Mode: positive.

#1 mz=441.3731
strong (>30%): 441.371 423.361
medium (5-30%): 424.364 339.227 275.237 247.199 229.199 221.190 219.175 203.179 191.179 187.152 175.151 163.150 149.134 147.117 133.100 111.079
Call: Composition C30H49O2+; not identified further. Likely class: Prenol lipids. Retention 507 s.
Fragment ions: 441.371: C30H49O2+ (precursor); 423.361: C30H47O+ (loss of H2O); 275.237: C19H31O+; 221.190: C15H25O+; 219.175: C15H23O+; 203.179: C15H23+; 191.179: C14H23+; 163.150: C12H19+; 149.134: C11H17+; 147.117: C11H15+; 133.100: C10H13+; 111.079: C7H11O+

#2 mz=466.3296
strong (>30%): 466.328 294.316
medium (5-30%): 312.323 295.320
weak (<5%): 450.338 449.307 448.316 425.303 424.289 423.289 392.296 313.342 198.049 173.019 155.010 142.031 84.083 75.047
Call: Ion C23H49NO6P+, likely [M+H]+ of C23H48NO6P; structure open. Retention 513 s.
Fragment ions: 466.328: C23H49NO6P+ (precursor); 448.316: C23H47NO5P+ (loss of H2O); 425.303: C21H46O6P+ (loss of C2H3N); 423.289: C21H44O6P+ (loss of C2H5N); 392.296: C20H43NO4P+ (loss of C3H6O2); 312.323: C20H42NO+; 294.316: C20H40N+; 173.019: C3H10O6P+; 155.010: C3H8O5P+
Structure candidates for C23H48NO6P [M+H]+, most likely first: CCCCCCCCC=CCCCCCCCCNCCOP(=O)(O)OCC(O)CO (in silico), p=0.09; none of these, p=0.91

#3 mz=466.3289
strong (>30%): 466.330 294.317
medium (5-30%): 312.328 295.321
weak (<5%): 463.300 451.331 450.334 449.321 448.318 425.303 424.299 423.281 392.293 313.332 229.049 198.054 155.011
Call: Ion C23H49NO6P+, likely [M+H]+ of C23H48NO6P; structure open. Retention 514 s.
Fragment ions: 466.330: C23H49NO6P+ (precursor); 448.318: C23H47NO5P+ (loss of H2O); 425.303: C21H46O6P+ (loss of C2H3N); 392.293: C20H43NO4P+ (loss of C3H6O2); 312.328: C20H42NO+; 294.317: C20H40N+
Structure candidates for C23H48NO6P [M+H]+, most likely first: CCCCCCCCC=CCCCCCCCCNCCOP(=O)(O)OCC(O)CO (in silico), p=0.09; none of these, p=0.91

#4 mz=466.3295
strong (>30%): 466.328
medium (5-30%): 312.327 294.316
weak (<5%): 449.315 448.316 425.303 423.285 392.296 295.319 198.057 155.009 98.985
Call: Ion C23H49NO6P+, likely [M+H]+ of C23H48NO6P; structure open. Retention 515 s.
Fragment ions: 466.328: C23H49NO6P+ (precursor); 448.316: C23H47NO5P+ (loss of H2O); 425.303: C21H46O6P+ (loss of C2H3N); 423.285: C21H44O6P+ (loss of C2H5N); 392.296: C20H43NO4P+ (loss of C3H6O2); 312.327: C20H42NO+; 294.316: C20H40N+; 155.009: C3H8O5P+
Structure candidates for C23H48NO6P [M+H]+, most likely first: CCCCCCCCC=CCCCCCCCCNCCOP(=O)(O)OCC(O)CO (in silico), p=0.09; none of these, p=0.91

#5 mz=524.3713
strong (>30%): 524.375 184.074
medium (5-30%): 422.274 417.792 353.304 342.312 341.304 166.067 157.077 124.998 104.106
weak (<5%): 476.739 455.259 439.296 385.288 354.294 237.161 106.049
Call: lysophosphatidylcholine; LPC 18:0; C26H54NO7P; [M+H]+. Retention 517 s.
Fragment ions: 524.375: C26H55NO7P+ (precursor); 439.296: C25H44O4P+ (loss of CH11NO3); 353.304: C22H41O3+; 341.304: C21H41O3+; 166.067: C12H8N+; 106.049: C3H8NO3+; 104.106: C5H14NO+

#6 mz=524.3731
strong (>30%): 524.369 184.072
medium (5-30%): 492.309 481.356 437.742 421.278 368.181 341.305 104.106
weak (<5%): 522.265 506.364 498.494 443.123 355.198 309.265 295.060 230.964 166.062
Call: Fragments are those of a lysophosphatidylcholine. Mass fits LPC 18:0, C26H54NO7P, as [M+H]+. Retention 519 s.
Fragment ions: 524.369: C26H55NO7P+ (precursor); 506.364: C26H53NO6P+ (loss of H2O); 368.181: C15H31NO7P+; 341.305: C21H41O3+; 184.072: C5H15NO4P+; 166.062: C5H13NO3P+; 104.106: C5H14NO+

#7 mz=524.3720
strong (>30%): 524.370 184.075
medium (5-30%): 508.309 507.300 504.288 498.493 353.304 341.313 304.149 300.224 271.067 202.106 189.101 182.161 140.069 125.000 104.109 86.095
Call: Composition C26H55NO7P+; not identified further. Retention 520 s.
Fragment ions: 524.370: C26H55NO7P+ (precursor); 353.304: C22H41O3+; 304.149: C10H27NO7P+; 202.106: C9H16NO4+; 140.069: C7H10NO2+; 125.000: C2H6O4P+; 104.109: C5H14NO+; 86.095: C5H12N+

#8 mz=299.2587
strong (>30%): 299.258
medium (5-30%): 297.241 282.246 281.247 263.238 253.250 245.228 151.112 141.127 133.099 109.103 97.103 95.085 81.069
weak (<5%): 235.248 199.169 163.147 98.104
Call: Composition C18H35O3+; not identified further. Retention 522 s.
Fragment ions: 299.258: C18H35O3+ (precursor); 281.247: C18H33O2+ (loss of H2O); 263.238: C18H31O+ (loss of 2 H2O); 253.250: C17H33O+ (loss of CH2O2); 245.228: C18H29+ (loss of 3 H2O); 199.169: C12H23O2+; 163.147: C12H19+; 151.112: C10H15O+; 141.127: C9H17O+; 133.099: C10H13+; 97.103: C7H13+; 95.085: C7H11+; 81.069: C6H9+

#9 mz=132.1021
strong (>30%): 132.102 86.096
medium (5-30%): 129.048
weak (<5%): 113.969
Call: Ion C6H14NO2+, likely [M+H]+ of C6H13NO2; structure open. Retention 524 s.
Fragment ions: 132.102: C6H14NO2+ (precursor); 86.096: C5H12N+ (loss of CH2O2)
Structure candidates for C6H13NO2 [M+H]+, most likely first: Isoleucine, CCC(C)C(N)C(=O)O, p=0.30; Leucine, CC(C)CC(N)C(=O)O, p=0.05; none of these, p=0.65

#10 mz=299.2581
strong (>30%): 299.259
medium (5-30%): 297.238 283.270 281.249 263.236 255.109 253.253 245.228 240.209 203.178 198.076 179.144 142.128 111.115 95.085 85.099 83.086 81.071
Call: Composition C18H35O3+; not identified further. Retention 529 s.
Fragment ions: 299.259: C18H35O3+ (precursor); 281.249: C18H33O2+ (loss of H2O); 263.236: C18H31O+ (loss of 2 H2O); 253.253: C17H33O+ (loss of CH2O2); 245.228: C18H29+ (loss of 3 H2O); 203.178: C15H23+ (loss of C3H12O3); 111.115: C8H15+; 95.085: C7H11+; 85.099: C6H13+; 83.086: C6H11+; 81.071: C6H9+

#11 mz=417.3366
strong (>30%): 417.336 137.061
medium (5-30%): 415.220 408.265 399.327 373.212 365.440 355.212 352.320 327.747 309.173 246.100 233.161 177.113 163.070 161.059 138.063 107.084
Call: Composition C27H45O3+; not identified further. Retention 530 s.
Fragment ions: 417.336: C27H45O3+ (precursor); 399.327: C27H43O2+ (loss of H2O); 161.059: C10H9O2+; 137.061: C8H9O2+; 107.084: C8H11+

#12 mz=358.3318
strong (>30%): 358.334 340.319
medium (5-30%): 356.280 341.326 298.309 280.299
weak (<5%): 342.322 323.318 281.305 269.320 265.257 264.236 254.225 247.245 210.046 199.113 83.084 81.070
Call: Ion C21H44NO3+, likely [M+H]+ of C21H43NO3; structure open. Retention 536 s.
Fragment ions: 358.334: C21H44NO3+ (precursor); 340.319: C21H42NO2+ (loss of H2O); 298.309: C19H40NO+ (loss of C2H4O2); 280.299: C19H38N+ (loss of C2H6O3); 81.070: C6H9+

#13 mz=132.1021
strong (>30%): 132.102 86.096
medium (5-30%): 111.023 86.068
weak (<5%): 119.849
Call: Ion C6H14NO2+, likely [M+H]+ of C6H13NO2; structure open. Retention 557 s.
Fragment ions: 132.102: C6H14NO2+ (precursor); 86.096: C5H12N+ (loss of CH2O2)
Structure candidates for C6H13NO2 [M+H]+, most likely first: Isoleucine, CCC(C)C(N)C(=O)O, p=0.30; Leucine, CC(C)CC(N)C(=O)O, p=0.05; none of these, p=0.65

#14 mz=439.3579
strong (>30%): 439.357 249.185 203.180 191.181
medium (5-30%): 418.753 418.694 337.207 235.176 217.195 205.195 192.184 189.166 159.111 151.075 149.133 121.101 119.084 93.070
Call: Composition C30H47O2+; not identified further. Likely class: Prenol lipids. Retention 563 s.
Fragment ions: 439.357: C30H47O2+ (precursor); 249.185: C16H25O2+; 217.195: C16H25+; 205.195: C15H25+; 203.180: C15H23+; 191.181: C14H23+; 151.075: C9H11O2+; 149.133: C11H17+; 121.101: C9H13+; 119.084: C9H11+; 93.070: C7H9+

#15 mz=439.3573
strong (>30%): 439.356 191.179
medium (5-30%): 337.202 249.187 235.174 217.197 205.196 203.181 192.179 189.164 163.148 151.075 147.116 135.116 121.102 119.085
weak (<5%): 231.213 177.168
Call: Composition C30H47O2+; not identified further. Retention 564 s.
Fragment ions: 439.356: C30H47O2+ (precursor); 249.187: C16H25O2+; 231.213: C17H27+; 217.197: C16H25+; 205.196: C15H25+; 203.181: C15H23+; 191.179: C14H23+; 189.164: C14H21+; 163.148: C12H19+; 151.075: C9H11O2+; 147.116: C11H15+; 135.116: C10H15+; 121.102: C9H13+; 119.085: C9H11+

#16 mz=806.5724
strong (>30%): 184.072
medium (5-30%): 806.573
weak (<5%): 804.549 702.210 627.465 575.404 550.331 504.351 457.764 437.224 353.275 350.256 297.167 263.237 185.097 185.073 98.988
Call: Fragments are those of a phosphatidylcholine. Mass fits PC 38:6, C46H80NO8P, as [M+H]+. Retention 571 s.
Fragment ions: 806.573: C46H81NO8P+ (precursor); 575.404: C31H60O7P+; 184.072: C5H15NO4P+

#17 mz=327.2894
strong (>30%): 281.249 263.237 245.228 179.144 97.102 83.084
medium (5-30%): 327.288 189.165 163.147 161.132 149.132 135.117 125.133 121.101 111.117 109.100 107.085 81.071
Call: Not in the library, but it fragments like FA 18:2 ethyl ester offset by +18.0106 = +H2O. That gives C20H39O3+. Treat the relationship as a lead only. Retention 573 s.
Fragment ions: 327.288: C20H39O3+ (precursor); 281.249: C18H33O2+ (loss of C2H6O); 263.237: C18H31O+ (loss of C2H8O2); 245.228: C18H29+ (loss of C2H10O3); 179.144: C12H19O+; 163.147: C12H19+; 161.132: C12H17+; 149.132: C11H17+; 135.117: C10H15+; 125.133: C9H17+; 121.101: C9H13+; 111.117: C8H15+; 109.100: C8H13+; 107.085: C8H11+; 97.102: C7H13+; 83.084: C6H11+; 81.071: C6H9+

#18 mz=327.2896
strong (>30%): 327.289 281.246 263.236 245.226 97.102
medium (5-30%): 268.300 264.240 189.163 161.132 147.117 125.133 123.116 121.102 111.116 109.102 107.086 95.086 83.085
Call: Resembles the [M+H]+ spectrum of FA 18:2 ethyl ester (m/z 309.2788); the precursor differs by +H2O. That gives C20H39O3+. Probably water added: a hydrated form, or a less dehydrated ion of the same compound; the site is not known. Treat the relationship as a lead only. Retention 574 s.
Fragment ions: 327.289: C20H39O3+ (precursor); 281.246: C18H33O2+ (loss of C2H6O); 263.236: C18H31O+ (loss of C2H8O2); 245.226: C18H29+ (loss of C2H10O3); 161.132: C12H17+; 147.117: C11H15+; 125.133: C9H17+; 123.116: C9H15+; 121.102: C9H13+; 111.116: C8H15+; 109.102: C8H13+; 107.086: C8H11+; 97.102: C7H13+; 95.086: C7H11+; 83.085: C6H11+

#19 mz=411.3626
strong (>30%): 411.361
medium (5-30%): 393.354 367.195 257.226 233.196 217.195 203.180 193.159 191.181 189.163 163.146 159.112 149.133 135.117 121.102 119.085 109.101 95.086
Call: Composition C29H47O+; not identified further. Retention 582 s.
Fragment ions: 411.361: C29H47O+ (precursor); 393.354: C29H45+ (loss of H2O); 257.226: C19H29+; 217.195: C16H25+; 203.180: C15H23+; 193.159: C13H21O+; 191.181: C14H23+; 189.163: C14H21+; 163.146: C12H19+; 149.133: C11H17+; 135.117: C10H15+; 121.102: C9H13+; 119.085: C9H11+; 109.101: C8H13+; 95.086: C7H11+

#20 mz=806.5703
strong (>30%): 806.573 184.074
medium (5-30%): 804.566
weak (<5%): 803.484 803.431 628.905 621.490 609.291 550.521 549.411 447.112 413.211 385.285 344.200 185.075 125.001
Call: Level 3: PC 38:6 | C46H80NO8P | [M+H]+. Retention 589 s.

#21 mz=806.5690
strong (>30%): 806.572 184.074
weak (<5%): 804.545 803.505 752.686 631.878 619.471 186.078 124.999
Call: PC 38:6, C46H80NO8P, [M+H]+; phosphatidylcholine by its class-specific fragments. Retention 597 s.

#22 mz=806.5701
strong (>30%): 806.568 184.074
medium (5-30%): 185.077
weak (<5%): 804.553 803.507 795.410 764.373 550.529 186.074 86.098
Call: Lipid: PC 38:6 (C46H80NO8P, [M+H]+). Retention 598 s.

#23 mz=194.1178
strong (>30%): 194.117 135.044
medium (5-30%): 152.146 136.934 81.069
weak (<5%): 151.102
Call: Composition C11H16NO2+; not identified further. Retention 602 s.
Fragment ions: 194.117: C11H16NO2+ (precursor); 135.044: C8H7O2+ (loss of C3H9N); 81.069: C6H9+

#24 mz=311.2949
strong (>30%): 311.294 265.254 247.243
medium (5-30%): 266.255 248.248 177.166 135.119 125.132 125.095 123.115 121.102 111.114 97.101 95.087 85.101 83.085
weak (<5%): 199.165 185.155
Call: Ion C20H39O2+, likely [M+H]+ of C20H38O2; structure open. Retention 620 s.
Fragment ions: 311.294: C20H39O2+ (precursor); 265.254: C18H33O+ (loss of C2H6O); 247.243: C18H31+ (loss of C2H8O2); 185.155: C11H21O2+; 125.132: C9H17+; 125.095: C8H13O+; 123.115: C9H15+; 121.102: C9H13+; 97.101: C7H13+; 85.101: C6H13+; 83.085: C6H11+

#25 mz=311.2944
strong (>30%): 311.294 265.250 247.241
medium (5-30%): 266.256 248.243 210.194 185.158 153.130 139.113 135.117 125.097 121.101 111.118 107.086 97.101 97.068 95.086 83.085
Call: Ion C20H39O2+, likely [M+H]+ of C20H38O2; structure open. Likely class: Fatty Acyls. Retention 621 s.
Fragment ions: 311.294: C20H39O2+ (precursor); 265.250: C18H33O+ (loss of C2H6O); 247.241: C18H31+ (loss of C2H8O2); 139.113: C9H15O+; 135.117: C10H15+; 125.097: C8H13O+; 121.101: C9H13+; 111.118: C8H15+; 107.086: C8H11+; 97.101: C7H13+; 95.086: C7H11+; 83.085: C6H11+

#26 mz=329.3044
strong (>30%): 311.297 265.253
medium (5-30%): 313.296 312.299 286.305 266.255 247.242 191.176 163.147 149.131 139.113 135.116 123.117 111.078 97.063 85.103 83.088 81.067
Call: Ion C20H41O3+, likely [M+H]+ of C20H40O3; structure open. Retention 621 s.
Fragment ions: 311.297: C20H39O2+ (loss of H2O); 265.253: C18H33O+ (loss of C2H8O2); 247.242: C18H31+ (loss of C2H10O3); 163.147: C12H19+; 149.131: C11H17+; 139.113: C9H15O+; 135.116: C10H15+; 123.117: C9H15+; 97.063: C6H9O+; 85.103: C6H13+
Structure candidates for C20H40O3 [M+H]+, most likely first: ethyl 12-hydroxyoctadecanoate, CCCCCCC(O)CCCCCCCCCCC(=O)OCC, p=0.09; ethyl 10-hydroxyoctadecanoate, CCCCCCCCC(O)CCCCCCCCC(=O)OCC, p=0.07; ethyl 9-hydroxyoctadecanoate, CCCCCCCCCC(O)CCCCCCCC(=O)OCC, p=0.06; none of these, p=0.78

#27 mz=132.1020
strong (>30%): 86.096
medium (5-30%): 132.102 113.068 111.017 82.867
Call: Ion C6H14NO2+, likely [M+H]+ of C6H13NO2; structure open. Retention 622 s.
Fragment ions: 132.102: C6H14NO2+ (precursor); 86.096: C5H12N+ (loss of CH2O2)
Structure candidates for C6H13NO2 [M+H]+, most likely first: Isoleucine, CCC(C)C(N)C(=O)O, p=0.30; Leucine, CC(C)CC(N)C(=O)O, p=0.05; none of these, p=0.65

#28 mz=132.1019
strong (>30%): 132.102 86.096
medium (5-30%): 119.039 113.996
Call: Ion C6H14NO2+, likely [M+H]+ of C6H13NO2; structure open. Retention 624 s.
Fragment ions: 132.102: C6H14NO2+ (precursor); 86.096: C5H12N+ (loss of CH2O2)
Structure candidates for C6H13NO2 [M+H]+, most likely first: Isoleucine, CCC(C)C(N)C(=O)O, p=0.30; Leucine, CC(C)CC(N)C(=O)O, p=0.04; none of these, p=0.66

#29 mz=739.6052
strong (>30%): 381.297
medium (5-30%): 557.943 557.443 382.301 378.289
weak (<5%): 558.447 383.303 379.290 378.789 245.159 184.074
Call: Composition C42H84NaO8+; not identified further. Retention 633 s.

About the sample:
Sample origin: Mus musculus
Mass spectrometer: maXis
Preparation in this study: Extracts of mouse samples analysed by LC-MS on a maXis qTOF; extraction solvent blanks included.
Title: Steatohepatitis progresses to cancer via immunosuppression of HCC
